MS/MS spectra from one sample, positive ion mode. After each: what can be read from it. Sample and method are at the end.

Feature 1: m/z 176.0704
160.075[4792]
150.091[2384]
150.064[5264]
149.059[732] = C9H9O2+
146.060[686] = C9H8NO+
146.032[486]
136.076[1337]
135.039[368]
132.081[10000] = C9H10N+
132.045[549] = C8H6NO+
130.065[1083] = C9H8N+
122.105[373]
122.069[613]
122.061[1482] = C7H8NO+
120.081[412] = C8H10N+
119.049[1603] = C8H7O+
118.065[710] = C8H8N+
117.057[3369] = C8H7N+•
105.070[540] = C8H9+
93.070[345]
92.058[375]
91.055[1180] = C7H7+
Call: The ion is C10H10NO2+. May be an in-source fragment. Estimated probability 0.99. Elutes at 9.4 min.

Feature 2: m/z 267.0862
267.086[2622] = C13H15O6+ (precursor)
249.075[6265] = C13H13O5+
231.065[6128] = C13H11O4+
219.065[8638] = C12H11O4+
216.041[524]
207.065[2457] = C11H11O4+
205.049[1671] = C11H9O4+
203.070[6382] = C12H11O3+
201.054[1033] = C12H9O3+
193.133[801]
191.070[1621] = C11H11O3+
189.054[851] = C11H9O3+
177.054[10000] = C10H9O3+
175.075[4099] = C11H11O2+
163.075[1377] = C10H11O2+
161.059[750] = C10H9O2+
160.052[1047] = C10H8O2+•
149.060[1665] = C9H9O2+
147.080[707] = C10H11O+
137.060[1389] = C8H9O2+
126.055[357]
115.054[446] = C9H7+
Call: Ion C13H15O6+, likely [M+H]+ of C13H14O6; structure open. Estimated probability 0.87. Elutes at 9.3 min.

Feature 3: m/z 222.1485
222.149[2030] = C13H20NO2+ (precursor)
204.137[1189]
204.102[1339]
176.070[1155]
163.123[518]
162.137[302]
162.091[1011] = C10H12NO+
162.055[1786]
148.076[7207] = C9H10NO+
138.055[341]
134.060[2347] = C8H8NO+
130.065[693]
122.097[2576] = C8H12N+
120.081[688] = C8H10N+
119.049[324]
109.029[494] = C6H5O2+
105.070[10000] = C8H9+
103.055[305]
101.060[324]
91.055[427] = C7H7+
84.045[318]
83.050[539] = C5H7O+
Call: The ion is C13H20NO2+. Class: Fatty Acyls. Estimated probability 1.00. Elutes at 9.3 min.

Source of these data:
Acquired on: Q Exactive
Run type: medium control
Extract: ethyl acetate
Medium: modified YMS agar
Study: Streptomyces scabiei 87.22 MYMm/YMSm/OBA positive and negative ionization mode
Keywords: plant pathogen Streptomyces scabiei
Accession: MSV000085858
